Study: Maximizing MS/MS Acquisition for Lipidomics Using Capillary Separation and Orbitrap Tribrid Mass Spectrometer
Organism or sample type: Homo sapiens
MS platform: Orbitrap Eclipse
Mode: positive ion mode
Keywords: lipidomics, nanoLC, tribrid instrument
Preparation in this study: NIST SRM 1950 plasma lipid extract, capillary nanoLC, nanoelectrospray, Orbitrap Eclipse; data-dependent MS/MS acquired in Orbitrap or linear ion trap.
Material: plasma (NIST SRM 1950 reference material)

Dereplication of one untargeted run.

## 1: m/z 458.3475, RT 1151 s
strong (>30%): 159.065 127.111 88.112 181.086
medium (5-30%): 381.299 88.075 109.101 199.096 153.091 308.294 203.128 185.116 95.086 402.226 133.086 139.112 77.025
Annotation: Formula only (level 4): ion C25H48NO6+; adduct uncertain.
Fragment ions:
  381.299 C23H41O4+ (C2H7NO2 lost)
  308.294 C20H38NO+ (C5H10O5 lost)
  203.128 C10H19O4+
  199.096 C10H15O4+
  185.116 C10H17O3+
  181.086 C10H13O3+
  159.065 C7H11O4+
  153.091 C9H13O2+
  139.112 C9H15O+
  127.111 C8H15O+
  109.101 C8H13+
  95.086 C7H11+
  88.112 C5H14N+
  88.075 C4H10NO+

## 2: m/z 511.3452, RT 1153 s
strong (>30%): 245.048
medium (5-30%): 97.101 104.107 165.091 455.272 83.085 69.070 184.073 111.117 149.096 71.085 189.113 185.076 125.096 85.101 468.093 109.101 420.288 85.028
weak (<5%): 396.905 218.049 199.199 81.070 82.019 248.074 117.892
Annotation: Likely formula C29H50O5S ([M+H]+, ion C29H51O5S+). Likely class: Prenol lipids.
Structure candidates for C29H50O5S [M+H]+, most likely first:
  Cc1c(C)c2c(c(C)c1OS(=O)(=O)O)CCC(C)(CCCC(C)CCCC(C)CCCC(C)C)O2 (in silico), p=19%
  none of these, p=81%
Fragment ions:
  245.048 C10H13O5S+
  165.091 C10H13O2+
  149.096 C10H13O+
  125.096 C8H13O+
  111.117 C8H15+
  109.101 C8H13+
  97.101 C7H13+
  85.101 C6H13+
  85.028 C4H5O2+
  83.085 C6H11+
  81.070 C6H9+
  71.085 C5H11+
  69.070 C5H9+

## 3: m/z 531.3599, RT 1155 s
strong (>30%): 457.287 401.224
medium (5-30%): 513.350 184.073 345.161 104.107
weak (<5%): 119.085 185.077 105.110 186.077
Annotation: Unknown.

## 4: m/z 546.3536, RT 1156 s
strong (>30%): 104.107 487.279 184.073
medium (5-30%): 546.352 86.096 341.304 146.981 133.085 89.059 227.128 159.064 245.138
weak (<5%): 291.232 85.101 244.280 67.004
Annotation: C26H54NO7P, [M+Na]+: LPC 18:0 or an isomer (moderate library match).
Fragment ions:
  546.352 C26H54NNaO7P+ (precursor)
  487.279 C23H45NaO7P+ (C3H9N lost)
  341.304 C21H41O3+
  291.232 C19H31O2+
  146.981 C2H5NaO4P+
  104.107 C5H14NO+
  86.096 C5H12N+

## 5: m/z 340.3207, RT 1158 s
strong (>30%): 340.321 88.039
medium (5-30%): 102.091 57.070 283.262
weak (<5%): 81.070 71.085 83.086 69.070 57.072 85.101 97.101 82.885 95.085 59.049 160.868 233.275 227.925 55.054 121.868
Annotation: Ion formula C21H42NO2+; adduct and structure open.
Fragment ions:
  340.321 C21H42NO2+ (precursor)
  283.262 C18H35O2+ (C3H7N lost)
  102.091 C5H12NO+
  97.101 C7H13+
  95.085 C7H11+
  88.039 C3H6NO2+
  85.101 C6H13+
  83.086 C6H11+
  81.070 C6H9+
  71.085 C5H11+
  69.070 C5H9+
  59.049 C3H7O+
  57.070 C4H9+
  55.054 C4H7+

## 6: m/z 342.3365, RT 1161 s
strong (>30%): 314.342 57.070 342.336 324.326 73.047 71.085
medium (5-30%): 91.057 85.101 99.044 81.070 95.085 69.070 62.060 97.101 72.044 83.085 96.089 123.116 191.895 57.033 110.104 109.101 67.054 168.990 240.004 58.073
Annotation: Likely formula C21H43NO2 ([M+H]+, ion C21H44NO2+).
Fragment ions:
  342.336 C21H44NO2+ (precursor)
  324.326 C21H42NO+ (H2O lost)
  314.342 C20H44NO+ (CO lost)
  123.116 C9H15+
  109.101 C8H13+
  99.044 C5H7O2+
  97.101 C7H13+
  95.085 C7H11+
  85.101 C6H13+
  83.085 C6H11+
  81.070 C6H9+
  72.044 C3H6NO+
  71.085 C5H11+
  69.070 C5H9+
  67.054 C5H7+
  62.060 C2H8NO+
  57.070 C4H9+
  57.033 C3H5O+

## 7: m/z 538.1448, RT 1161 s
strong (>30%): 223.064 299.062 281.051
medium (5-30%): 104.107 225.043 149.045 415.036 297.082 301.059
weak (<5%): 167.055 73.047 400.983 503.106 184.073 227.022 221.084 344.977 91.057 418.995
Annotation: Unassigned.

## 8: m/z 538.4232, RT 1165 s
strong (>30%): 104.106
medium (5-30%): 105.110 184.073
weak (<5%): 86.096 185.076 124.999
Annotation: Ion formula C28H61NO6P+; adduct and structure open.
Fragment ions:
  184.073 C5H15NO4P+
  104.106 C5H14NO+
